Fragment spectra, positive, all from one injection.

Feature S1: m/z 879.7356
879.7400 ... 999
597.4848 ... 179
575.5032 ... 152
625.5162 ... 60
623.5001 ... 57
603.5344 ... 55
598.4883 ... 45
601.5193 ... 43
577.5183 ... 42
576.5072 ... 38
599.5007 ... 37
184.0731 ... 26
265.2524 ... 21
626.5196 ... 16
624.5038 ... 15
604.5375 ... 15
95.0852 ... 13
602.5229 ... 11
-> Ion C55H100NaO6+, likely [M+Na]+ of C55H100O6; structure open. Class: Glycerolipids. RT = 70.6 min.
Peak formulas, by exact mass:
- 95.0852: C7H11+
- 184.0731: C9H12O4+•
- 265.2524: C18H33O+
- 575.5032: C37H67O4+
- 601.5193: C39H69O4+
- 623.5001: C39H68NaO4+
- 879.7400: C55H100NaO6+ (precursor)

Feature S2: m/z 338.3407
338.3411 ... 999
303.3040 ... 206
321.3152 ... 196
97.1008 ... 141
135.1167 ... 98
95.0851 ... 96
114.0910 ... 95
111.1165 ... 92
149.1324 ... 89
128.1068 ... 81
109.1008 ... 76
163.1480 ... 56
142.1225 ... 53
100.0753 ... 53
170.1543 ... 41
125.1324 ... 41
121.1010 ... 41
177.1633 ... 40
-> Ion C22H44NO+, likely [M+H]+ of C22H43NO; structure open. Class: Fatty Acyls. RT = 40.7 min.
Peak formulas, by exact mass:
- 95.0851: C7H11+
- 97.1008: C7H13+
- 100.0753: C5H10NO+
- 109.1008: C8H13+
- 111.1165: C8H15+
- 114.0910: C6H12NO+
- 121.1010: C9H13+
- 125.1324: C9H17+
- 128.1068: C7H14NO+
- 135.1167: C10H15+
- 142.1225: C8H16NO+
- 149.1324: C11H17+
- 163.1480: C12H19+
- 170.1543: C10H20NO+
- 177.1633: C13H21+
- 303.3040: C22H39+ (loss of H2O + NH3)
- 321.3152: C22H41O+ (loss of NH3)
- 338.3411: C22H44NO+ (precursor)

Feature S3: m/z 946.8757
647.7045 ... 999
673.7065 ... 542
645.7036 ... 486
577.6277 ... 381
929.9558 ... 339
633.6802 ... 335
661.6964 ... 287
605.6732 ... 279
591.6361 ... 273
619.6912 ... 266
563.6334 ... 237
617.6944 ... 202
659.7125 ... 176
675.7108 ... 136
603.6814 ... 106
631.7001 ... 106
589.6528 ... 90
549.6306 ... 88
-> The ion is C60H116NO6+. Class: Glycerolipids. RT = 72.9 min.
Peak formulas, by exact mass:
- 549.6306: C39H81+
- 577.6277: C40H81O+
- 603.6814: C43H87+
- 617.6944: C44H89+
- 647.7045: C45H91O+

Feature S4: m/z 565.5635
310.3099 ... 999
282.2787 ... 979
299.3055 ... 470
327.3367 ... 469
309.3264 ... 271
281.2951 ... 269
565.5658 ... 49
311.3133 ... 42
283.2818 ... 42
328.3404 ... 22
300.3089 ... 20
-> The ion is C36H73N2O2+. Class: Fatty Acyls. RT = 60.2 min.
Peak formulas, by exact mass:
- 281.2951: C18H37N2+
- 282.2787: C18H36NO+
- 299.3055: C18H39N2O+
- 309.3264: C20H41N2+
- 310.3099: C20H40NO+
- 327.3367: C20H43N2O+
- 565.5658: C36H73N2O2+ (precursor)

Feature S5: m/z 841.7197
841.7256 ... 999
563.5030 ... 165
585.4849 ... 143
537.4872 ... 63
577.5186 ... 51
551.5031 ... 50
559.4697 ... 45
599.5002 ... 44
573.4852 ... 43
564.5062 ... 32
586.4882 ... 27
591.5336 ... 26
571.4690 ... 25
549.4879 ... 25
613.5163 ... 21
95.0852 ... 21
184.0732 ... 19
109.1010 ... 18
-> Ion C52H98NaO6+, likely [M+Na]+ of C52H98O6; structure open. Class: Glycerolipids. RT = 70.9 min.
Peak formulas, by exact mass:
- 95.0852: C7H11+
- 109.1010: C8H13+
- 184.0732: C9H12O4+•
- 537.4872: C34H65O4+
- 549.4879: C35H65O4+
- 551.5031: C35H67O4+
- 563.5030: C36H67O4+
- 571.4690: C35H64NaO4+
- 585.4849: C36H66NaO4+
- 599.5002: C37H68NaO4+
- 613.5163: C38H70NaO4+
- 841.7256: C52H98NaO6+ (precursor)

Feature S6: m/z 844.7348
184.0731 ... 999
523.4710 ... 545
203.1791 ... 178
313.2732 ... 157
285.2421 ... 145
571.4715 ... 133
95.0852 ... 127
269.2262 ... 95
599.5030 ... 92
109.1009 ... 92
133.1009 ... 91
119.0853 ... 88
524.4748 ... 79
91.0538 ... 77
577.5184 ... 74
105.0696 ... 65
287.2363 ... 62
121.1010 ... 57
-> [M+NH4]+ of TG 50:4, C53H94O6 (rule-based lipid annotation). Sum composition; the individual chains are not resolved. RT = 69.6 min.
Peak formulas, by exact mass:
- 91.0538: C7H7+
- 95.0852: C7H11+
- 105.0696: C8H9+
- 109.1009: C8H13+
- 119.0853: C9H11+
- 121.1010: C9H13+
- 133.1009: C10H13+
- 203.1791: C15H23+
- 269.2262: C20H29+
- 285.2421: C17H33O3+
- 287.2363: C20H31O+
- 313.2732: C19H37O3+
- 523.4710: C33H63O4+
- 571.4715: C37H63O4+
- 577.5184: C37H69O4+
- 599.5030: C39H67O4+

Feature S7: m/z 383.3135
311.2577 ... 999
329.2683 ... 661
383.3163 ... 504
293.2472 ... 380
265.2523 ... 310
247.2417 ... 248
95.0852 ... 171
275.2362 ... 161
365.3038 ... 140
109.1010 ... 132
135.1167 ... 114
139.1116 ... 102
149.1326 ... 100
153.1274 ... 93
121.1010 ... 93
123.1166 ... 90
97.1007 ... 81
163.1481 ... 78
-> The ion is C23H43O4+. RT = 35.0 min.
Peak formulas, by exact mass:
- 95.0852: C7H11+
- 97.1007: C7H13+
- 109.1010: C8H13+
- 121.1010: C9H13+
- 123.1166: C9H15+
- 135.1167: C10H15+
- 139.1116: C9H15O+
- 149.1326: C11H17+
- 153.1274: C10H17O+
- 163.1481: C12H19+
- 247.2417: C18H31+
- 265.2523: C18H33O+
- 293.2472: C19H33O2+ (loss of C4H10O2)
- 311.2577: C19H35O3+ (loss of C4H8O)
- 329.2683: C19H37O4+ (loss of C4H6)
- 365.3038: C23H41O3+ (loss of H2O)
- 383.3163: C23H43O4+ (precursor)

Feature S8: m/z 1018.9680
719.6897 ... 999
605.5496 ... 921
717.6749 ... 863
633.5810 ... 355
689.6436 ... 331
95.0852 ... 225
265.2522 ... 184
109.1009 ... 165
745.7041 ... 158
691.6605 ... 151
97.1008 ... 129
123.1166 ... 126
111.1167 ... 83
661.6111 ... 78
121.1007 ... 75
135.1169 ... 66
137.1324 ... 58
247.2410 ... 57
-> Level 3: TG 62:1 | C65H124O6 | [M+NH4]+. RT = 74.8 min.
Peak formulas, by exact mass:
- 95.0852: C7H11+
- 97.1008: C7H13+
- 109.1009: C8H13+
- 111.1167: C8H15+
- 121.1007: C9H13+
- 123.1166: C9H15+
- 135.1169: C10H15+
- 137.1324: C10H17+
- 247.2410: C18H31+
- 265.2522: C18H33O+
- 605.5496: C39H73O4+
- 633.5810: C41H77O4+
- 661.6111: C43H81O4+
- 689.6436: C45H85O4+
- 691.6605: C45H87O4+
- 717.6749: C47H89O4+
- 719.6897: C47H91O4+
- 745.7041: C49H93O4+

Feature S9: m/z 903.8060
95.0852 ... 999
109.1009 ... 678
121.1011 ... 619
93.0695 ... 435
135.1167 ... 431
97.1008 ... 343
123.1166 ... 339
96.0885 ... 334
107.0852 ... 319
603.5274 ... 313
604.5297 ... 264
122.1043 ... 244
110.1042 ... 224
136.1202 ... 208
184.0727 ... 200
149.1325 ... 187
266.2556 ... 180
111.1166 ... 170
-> The ion is C56H107N2O6+. This ion alone may not settle the call. RT = 70.9 min.
Peak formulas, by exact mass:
- 93.0695: C7H9+
- 95.0852: C7H11+
- 97.1008: C7H13+
- 107.0852: C8H11+
- 109.1009: C8H13+
- 111.1166: C8H15+
- 121.1011: C9H13+
- 123.1166: C9H15+
- 135.1167: C10H15+
- 149.1325: C11H17+
- 184.0727: C9H12O4+•
- 603.5274: C34H71N2O6+
- 604.5297: C38H70NO4+

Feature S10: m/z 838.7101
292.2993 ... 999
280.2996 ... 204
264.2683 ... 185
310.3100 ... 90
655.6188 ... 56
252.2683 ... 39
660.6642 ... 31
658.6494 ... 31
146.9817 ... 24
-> Ion C50H96NO8+, likely [M+H]+ of C50H95NO8; structure open. Class: Sphingolipids. RT = 64.7 min.
Peak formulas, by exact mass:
- 264.2683: C18H34N+
- 280.2996: C19H38N+
- 292.2993: C20H38N+
- 310.3100: C20H40NO+

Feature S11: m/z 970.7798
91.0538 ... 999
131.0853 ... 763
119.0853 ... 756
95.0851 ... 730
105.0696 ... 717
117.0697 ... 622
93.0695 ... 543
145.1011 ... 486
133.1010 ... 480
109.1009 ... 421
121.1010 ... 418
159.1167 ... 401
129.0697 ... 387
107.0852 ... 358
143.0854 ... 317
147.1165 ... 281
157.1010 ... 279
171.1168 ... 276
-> Tentative composition C63H104NO6+. RT = 69.4 min.
Peak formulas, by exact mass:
- 91.0538: C7H7+
- 93.0695: C7H9+
- 95.0851: C7H11+
- 105.0696: C8H9+
- 107.0852: C8H11+
- 109.1009: C8H13+
- 117.0697: C9H9+
- 119.0853: C9H11+
- 121.1010: C9H13+
- 129.0697: C10H9+
- 131.0853: C10H11+
- 133.1010: C10H13+
- 143.0854: C11H11+
- 145.1011: C11H13+
- 147.1165: C11H15+
- 157.1010: C12H13+
- 159.1167: C12H15+
- 171.1168: C13H15+

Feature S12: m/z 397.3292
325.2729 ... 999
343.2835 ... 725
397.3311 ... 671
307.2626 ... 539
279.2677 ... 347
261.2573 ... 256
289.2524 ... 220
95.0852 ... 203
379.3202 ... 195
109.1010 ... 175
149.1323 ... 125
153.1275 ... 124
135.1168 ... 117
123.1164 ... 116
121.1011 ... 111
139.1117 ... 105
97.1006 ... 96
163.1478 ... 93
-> The ion is C24H45O4+. RT = 39.1 min.
Peak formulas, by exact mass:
- 95.0852: C7H11+
- 97.1006: C7H13+
- 109.1010: C8H13+
- 121.1011: C9H13+
- 123.1164: C9H15+
- 135.1168: C10H15+
- 139.1117: C9H15O+
- 149.1323: C11H17+
- 153.1275: C10H17O+
- 163.1478: C12H19+
- 261.2573: C19H33+
- 279.2677: C19H35O+
- 307.2626: C20H35O2+ (loss of C4H10O2)
- 325.2729: C20H37O3+ (loss of C4H8O)
- 343.2835: C20H39O4+ (loss of C4H6)
- 379.3202: C24H43O3+ (loss of H2O)
- 397.3311: C24H45O4+ (precursor)
Chance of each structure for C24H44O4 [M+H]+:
- 11% 1,6-dioxacyclohexacosane-7,26-dione, O=C1CCCCCCCCCCCCCCCCCCC(=O)OCCCCO1
- 89% none of these

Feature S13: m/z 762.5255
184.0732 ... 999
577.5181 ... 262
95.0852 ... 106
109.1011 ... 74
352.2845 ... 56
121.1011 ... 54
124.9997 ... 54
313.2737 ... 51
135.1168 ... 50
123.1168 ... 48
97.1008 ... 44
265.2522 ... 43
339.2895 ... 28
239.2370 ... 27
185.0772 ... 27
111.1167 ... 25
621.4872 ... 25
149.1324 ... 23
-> Ion C40H77NO10P+, likely [M+H]+ of C40H76NO10P; structure open. Class: Glycerophospholipids. RT = 49.8 min.
Peak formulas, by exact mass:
- 95.0852: C7H11+
- 97.1008: C7H13+
- 109.1011: C8H13+
- 121.1011: C9H13+
- 123.1168: C9H15+
- 124.9997: C2H6O4P+
- 135.1168: C10H15+
- 184.0732: C5H15NO4P+
- 265.2522: C18H33O+
- 313.2737: C19H37O3+
- 352.2845: C21H38NO3+
- 577.5181: C37H69O4+

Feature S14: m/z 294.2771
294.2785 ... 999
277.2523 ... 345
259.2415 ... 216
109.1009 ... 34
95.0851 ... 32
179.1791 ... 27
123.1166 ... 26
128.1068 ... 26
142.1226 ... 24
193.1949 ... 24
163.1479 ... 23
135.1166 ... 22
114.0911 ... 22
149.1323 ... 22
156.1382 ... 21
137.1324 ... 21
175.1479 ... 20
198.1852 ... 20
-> The ion is C19H36NO+. RT = 23.9 min.
Peak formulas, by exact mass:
- 95.0851: C7H11+
- 109.1009: C8H13+
- 114.0911: C6H12NO+
- 123.1166: C9H15+
- 128.1068: C7H14NO+
- 135.1166: C10H15+
- 137.1324: C10H17+
- 142.1226: C8H16NO+
- 149.1323: C11H17+
- 156.1382: C9H18NO+
- 163.1479: C12H19+
- 179.1791: C13H23+
- 193.1949: C14H25+
- 198.1852: C12H24NO+ (loss of C7H12)
- 259.2415: C19H31+ (loss of H2O + NH3)
- 277.2523: C19H33O+ (loss of NH3)
- 294.2785: C19H36NO+ (precursor)

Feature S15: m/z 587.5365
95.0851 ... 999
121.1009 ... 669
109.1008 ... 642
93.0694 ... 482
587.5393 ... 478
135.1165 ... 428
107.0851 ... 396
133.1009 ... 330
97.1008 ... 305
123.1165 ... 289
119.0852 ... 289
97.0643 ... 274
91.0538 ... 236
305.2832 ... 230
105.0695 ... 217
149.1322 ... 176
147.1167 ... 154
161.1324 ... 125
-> Tentative composition C39H71O3+. RT = 58.1 min.
Peak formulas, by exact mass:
- 91.0538: C7H7+
- 93.0694: C7H9+
- 95.0851: C7H11+
- 97.0643: C6H9O+
- 97.1008: C7H13+
- 105.0695: C8H9+
- 107.0851: C8H11+
- 109.1008: C8H13+
- 119.0852: C9H11+
- 121.1009: C9H13+
- 123.1165: C9H15+
- 133.1009: C10H13+
- 135.1165: C10H15+
- 147.1167: C11H15+
- 149.1322: C11H17+
- 161.1324: C12H17+
- 305.2832: C21H37O+
- 587.5393: C39H71O3+ (precursor)

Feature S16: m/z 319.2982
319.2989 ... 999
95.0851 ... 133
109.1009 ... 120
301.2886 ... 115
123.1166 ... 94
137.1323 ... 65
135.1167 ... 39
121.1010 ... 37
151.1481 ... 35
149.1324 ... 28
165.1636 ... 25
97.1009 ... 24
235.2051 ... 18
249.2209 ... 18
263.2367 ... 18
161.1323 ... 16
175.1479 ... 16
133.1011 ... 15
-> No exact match. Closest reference: FA 18:2 ([M+H-H2O]+ 263.2369), shifted by +56.0626 (+C4H8). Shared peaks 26, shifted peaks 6. Ion formula C22H39O+. Reads as C4H8 more (longer chain). The formula is firmer than the structure. RT = 31.8 min.
Peak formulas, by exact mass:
- 95.0851: C7H11+
- 97.1009: C7H13+
- 109.1009: C8H13+
- 121.1010: C9H13+
- 123.1166: C9H15+
- 133.1011: C10H13+
- 135.1167: C10H15+
- 137.1323: C10H17+
- 149.1324: C11H17+
- 151.1481: C11H19+
- 161.1323: C12H17+
- 165.1636: C12H21+
- 175.1479: C13H19+
- 235.2051: C16H27O+ (loss of C6H12)
- 263.2367: C18H31O+ (loss of C4H8)
- 301.2886: C22H37+ (loss of H2O)
- 319.2989: C22H39O+ (precursor)

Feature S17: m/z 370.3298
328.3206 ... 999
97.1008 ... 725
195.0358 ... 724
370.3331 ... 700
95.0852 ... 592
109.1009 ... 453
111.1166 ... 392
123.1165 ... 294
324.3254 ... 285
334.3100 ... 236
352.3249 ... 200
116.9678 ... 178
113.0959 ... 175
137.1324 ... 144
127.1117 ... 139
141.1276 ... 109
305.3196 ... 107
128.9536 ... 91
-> Ion C22H44NO3+, likely [M+H]+ of C22H43NO3; structure open. RT = 33.4 min.
Peak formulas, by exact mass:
- 95.0852: C7H11+
- 97.1008: C7H13+
- 109.1009: C8H13+
- 111.1166: C8H15+
- 113.0959: C7H13O+
- 123.1165: C9H15+
- 127.1117: C8H15O+
- 137.1324: C10H17+
- 141.1276: C9H17O+
- 324.3254: C21H42NO+ (loss of CH2O2)
- 328.3206: C20H42NO2+ (loss of C2H2O)
- 334.3100: C22H40NO+ (loss of 2 H2O)
- 370.3331: C22H44NO3+ (precursor)
Chance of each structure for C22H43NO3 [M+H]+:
- 19% 2-acetamidoicosanoic acid, CCCCCCCCCCCCCCCCCCC(NC(C)=O)C(=O)O
- 81% none of these

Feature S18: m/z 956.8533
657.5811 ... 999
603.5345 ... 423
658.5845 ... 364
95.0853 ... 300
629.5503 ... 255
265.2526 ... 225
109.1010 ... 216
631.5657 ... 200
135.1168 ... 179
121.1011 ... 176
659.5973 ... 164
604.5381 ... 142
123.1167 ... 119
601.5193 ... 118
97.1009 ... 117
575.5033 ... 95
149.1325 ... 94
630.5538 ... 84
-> Ion C61H114NO6+, likely [M+NH4]+ of C61H110O6; structure open. Class: Glycerolipids. RT = 72.0 min.
Peak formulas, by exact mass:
- 95.0853: C7H11+
- 97.1009: C7H13+
- 109.1010: C8H13+
- 121.1011: C9H13+
- 123.1167: C9H15+
- 135.1168: C10H15+
- 149.1325: C11H17+
- 265.2526: C18H33O+
- 575.5033: C37H67O4+
- 601.5193: C39H69O4+
- 603.5345: C39H71O4+
- 629.5503: C41H73O4+
- 631.5657: C41H75O4+
- 657.5811: C43H77O4+
- 659.5973: C43H79O4+

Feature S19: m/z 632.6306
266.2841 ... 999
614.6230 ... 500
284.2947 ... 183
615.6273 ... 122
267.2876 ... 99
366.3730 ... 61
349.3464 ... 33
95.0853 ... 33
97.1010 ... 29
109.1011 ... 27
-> The ion is C42H82NO2+. RT = 64.0 min.
Peak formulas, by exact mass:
- 266.2841: C18H36N+
- 284.2947: C18H38NO+
- 366.3730: C24H48NO+
- 614.6230: C42H80NO+ (loss of H2O)

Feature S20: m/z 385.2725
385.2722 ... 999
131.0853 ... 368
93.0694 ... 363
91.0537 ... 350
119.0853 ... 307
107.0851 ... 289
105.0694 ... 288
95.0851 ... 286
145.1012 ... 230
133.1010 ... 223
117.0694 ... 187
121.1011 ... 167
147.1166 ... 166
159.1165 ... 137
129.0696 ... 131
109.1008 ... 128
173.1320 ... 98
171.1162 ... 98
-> The ion is C25H37O3+. RT = 42.5 min.
Peak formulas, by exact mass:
- 91.0537: C7H7+
- 93.0694: C7H9+
- 95.0851: C7H11+
- 105.0694: C8H9+
- 107.0851: C8H11+
- 109.1008: C8H13+
- 117.0694: C9H9+
- 119.0853: C9H11+
- 121.1011: C9H13+
- 129.0696: C10H9+
- 131.0853: C10H11+
- 133.1010: C10H13+
- 145.1012: C11H13+
- 147.1166: C11H15+
- 159.1165: C12H15+
- 171.1162: C13H15+
- 173.1320: C13H17+
- 385.2722: C25H37O3+ (precursor)

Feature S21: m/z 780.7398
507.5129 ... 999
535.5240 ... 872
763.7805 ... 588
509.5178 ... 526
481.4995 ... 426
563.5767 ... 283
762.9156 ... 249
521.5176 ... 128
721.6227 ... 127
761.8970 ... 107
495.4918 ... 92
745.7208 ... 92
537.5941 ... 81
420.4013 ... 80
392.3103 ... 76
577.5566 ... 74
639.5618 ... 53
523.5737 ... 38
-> The ion is C49H98NO5+. RT = 71.0 min.
Peak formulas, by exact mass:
- 481.4995: C32H65O2+
- 507.5129: C34H67O2+
- 537.5941: C37H77O+
- 563.5767: C38H75O2+
- 577.5566: C38H73O3+

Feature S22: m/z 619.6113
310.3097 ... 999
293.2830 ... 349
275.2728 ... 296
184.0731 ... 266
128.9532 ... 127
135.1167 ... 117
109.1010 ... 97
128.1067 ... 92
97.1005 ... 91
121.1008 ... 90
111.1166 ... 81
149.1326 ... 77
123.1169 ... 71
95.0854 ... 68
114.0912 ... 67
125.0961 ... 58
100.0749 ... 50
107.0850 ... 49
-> The ion is C40H79N2O2+. RT = 30.1 min.
Peak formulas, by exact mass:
- 95.0854: C7H11+
- 97.1005: C7H13+
- 100.0749: C5H10NO+
- 107.0850: C8H11+
- 109.1010: C8H13+
- 111.1166: C8H15+
- 114.0912: C6H12NO+
- 121.1008: C9H13+
- 123.1169: C9H15+
- 125.0961: C8H13O+
- 128.1067: C7H14NO+
- 135.1167: C10H15+
- 149.1326: C11H17+
- 275.2728: C20H35+
- 293.2830: C20H37O+
- 310.3097: C20H40NO+

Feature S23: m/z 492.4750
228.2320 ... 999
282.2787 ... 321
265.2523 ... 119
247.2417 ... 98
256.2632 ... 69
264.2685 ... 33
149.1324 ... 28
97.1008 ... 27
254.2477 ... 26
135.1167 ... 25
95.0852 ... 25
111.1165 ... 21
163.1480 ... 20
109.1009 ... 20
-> Ion C32H62NO2+, likely [M+H]+ of C32H61NO2; structure open. Class: Fatty Acyls. RT = 59.9 min.
Peak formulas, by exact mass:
- 228.2320: C14H30NO+
- 247.2417: C18H31+
- 256.2632: C16H34NO+
- 265.2523: C18H33O+
- 282.2787: C18H36NO+
Chance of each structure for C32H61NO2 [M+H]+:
- 20% CCCCCCCCC=CCCCCCCCC(=O)NC(=O)CCCCCCCCCCCCC (in silico)
- 80% none of these

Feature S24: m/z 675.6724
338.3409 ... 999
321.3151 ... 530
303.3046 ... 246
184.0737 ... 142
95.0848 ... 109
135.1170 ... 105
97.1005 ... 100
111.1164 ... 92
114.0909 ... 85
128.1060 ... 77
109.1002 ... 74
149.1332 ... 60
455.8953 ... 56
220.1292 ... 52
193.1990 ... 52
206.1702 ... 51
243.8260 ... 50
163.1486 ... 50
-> The ion is C44H87N2O2+. RT = 37.5 min.
Peak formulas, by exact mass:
- 95.0848: C7H11+
- 97.1005: C7H13+
- 109.1002: C8H13+
- 111.1164: C8H15+
- 114.0909: C6H12NO+
- 128.1060: C7H14NO+
- 135.1170: C10H15+
- 149.1332: C11H17+
- 163.1486: C12H19+
- 303.3046: C22H39+
- 321.3151: C22H41O+
- 338.3409: C22H44NO+

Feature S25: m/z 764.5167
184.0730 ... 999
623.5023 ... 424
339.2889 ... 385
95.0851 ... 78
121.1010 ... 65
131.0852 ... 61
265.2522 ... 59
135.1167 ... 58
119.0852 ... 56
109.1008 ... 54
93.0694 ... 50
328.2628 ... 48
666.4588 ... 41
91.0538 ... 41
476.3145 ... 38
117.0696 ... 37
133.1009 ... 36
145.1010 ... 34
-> The ion is C43H75NO8P+. Class: Glycerophospholipids. RT = 51.9 min.
Peak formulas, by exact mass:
- 91.0538: C7H7+
- 93.0694: C7H9+
- 95.0851: C7H11+
- 109.1008: C8H13+
- 119.0852: C9H11+
- 121.1010: C9H13+
- 131.0852: C10H11+
- 135.1167: C10H15+
- 184.0730: C5H15NO4P+
- 265.2522: C18H33O+
- 328.2628: C22H34NO+
- 339.2889: C21H39O3+
- 623.5023: C41H67O4+

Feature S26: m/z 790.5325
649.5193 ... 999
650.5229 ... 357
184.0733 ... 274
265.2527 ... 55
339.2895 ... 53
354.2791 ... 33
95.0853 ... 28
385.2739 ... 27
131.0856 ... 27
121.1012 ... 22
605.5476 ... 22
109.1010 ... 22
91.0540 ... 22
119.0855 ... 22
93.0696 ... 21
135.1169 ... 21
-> The ion is C45H77NO8P+. Class: Glycerophospholipids. RT = 53.2 min.
Peak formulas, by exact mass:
- 184.0733: C5H15NO4P+
- 265.2527: C18H33O+
- 339.2895: C21H39O3+
- 649.5193: C43H69O4+

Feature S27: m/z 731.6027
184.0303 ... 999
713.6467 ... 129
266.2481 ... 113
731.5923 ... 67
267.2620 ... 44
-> The ion is C41H84N2O6P+. RT = 54.6 min.
Peak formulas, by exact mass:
- 266.2481: C17H32NO+

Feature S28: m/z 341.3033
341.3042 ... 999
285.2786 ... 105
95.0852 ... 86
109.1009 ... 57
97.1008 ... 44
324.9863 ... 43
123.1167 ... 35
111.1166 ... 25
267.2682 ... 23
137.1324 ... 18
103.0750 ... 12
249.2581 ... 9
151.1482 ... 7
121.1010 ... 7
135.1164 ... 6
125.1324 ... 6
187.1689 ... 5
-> The ion is C21H41O3+. Class: Glycerolipids. RT = 63.6 min.
Peak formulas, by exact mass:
- 95.0852: C7H11+
- 97.1008: C7H13+
- 103.0750: C5H11O2+
- 109.1009: C8H13+
- 111.1166: C8H15+
- 121.1010: C9H13+
- 123.1167: C9H15+
- 125.1324: C9H17+
- 135.1164: C10H15+
- 137.1324: C10H17+
- 151.1482: C11H19+
- 187.1689: C11H23O2+
- 249.2581: C18H33+ (loss of C3H8O3)
- 267.2682: C18H35O+ (loss of C3H6O2)
- 285.2786: C18H37O2+ (loss of C3H4O)
- 341.3042: C21H41O3+ (precursor)

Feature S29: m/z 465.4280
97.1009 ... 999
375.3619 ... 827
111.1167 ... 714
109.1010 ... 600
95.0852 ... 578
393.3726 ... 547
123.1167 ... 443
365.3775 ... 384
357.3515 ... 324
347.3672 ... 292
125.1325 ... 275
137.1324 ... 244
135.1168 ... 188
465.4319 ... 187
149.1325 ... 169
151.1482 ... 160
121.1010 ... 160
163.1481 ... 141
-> Tentative composition C30H57O3+. RT = 45.0 min.
Peak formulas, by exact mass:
- 95.0852: C7H11+
- 97.1009: C7H13+
- 109.1010: C8H13+
- 111.1167: C8H15+
- 121.1010: C9H13+
- 123.1167: C9H15+
- 125.1325: C9H17+
- 135.1168: C10H15+
- 137.1324: C10H17+
- 149.1325: C11H17+
- 151.1482: C11H19+
- 163.1481: C12H19+
- 347.3672: C25H47+
- 365.3775: C25H49O+
- 375.3619: C26H47O+ (loss of C4H10O2)
- 393.3726: C26H49O2+ (loss of C4H8O)
- 465.4319: C30H57O3+ (precursor)

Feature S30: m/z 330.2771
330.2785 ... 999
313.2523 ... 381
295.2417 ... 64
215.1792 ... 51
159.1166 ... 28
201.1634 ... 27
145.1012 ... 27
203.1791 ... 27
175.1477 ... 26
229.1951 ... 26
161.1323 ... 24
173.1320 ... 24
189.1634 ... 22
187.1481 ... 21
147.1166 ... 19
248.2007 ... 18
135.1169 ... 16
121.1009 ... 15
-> The ion is C22H36NO+. RT = 22.1 min.
Peak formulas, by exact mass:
- 121.1009: C9H13+
- 135.1169: C10H15+
- 145.1012: C11H13+
- 147.1166: C11H15+
- 159.1166: C12H15+
- 161.1323: C12H17+
- 173.1320: C13H17+
- 175.1477: C13H19+
- 187.1481: C14H19+
- 189.1634: C14H21+
- 201.1634: C15H21+
- 203.1791: C15H23+
- 215.1792: C16H23+
- 229.1951: C17H25+
- 248.2007: C16H26NO+ (loss of C6H10)
- 295.2417: C22H31+ (loss of H2O + NH3)
- 313.2523: C22H33O+ (loss of NH3)
- 330.2785: C22H36NO+ (precursor)

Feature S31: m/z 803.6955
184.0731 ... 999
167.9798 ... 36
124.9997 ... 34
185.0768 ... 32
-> Fragments are those of a sphingomyelin. Mass fits SM 41:0;O2, C46H95N2O6P, as [M+H]+. Sum composition; the individual chains are not resolved. RT = 63.2 min.
Peak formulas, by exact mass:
- 184.0731: C5H15NO4P+

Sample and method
Sample origin: Homo sapiens
MS platform: LTQ Orbitrap Velos
Method: lipidomics, positive mode
Material: Calu-3 2B4 cells
Time: 3 hours
Treatment: MERS-CoV delta35 mutant infection
Study: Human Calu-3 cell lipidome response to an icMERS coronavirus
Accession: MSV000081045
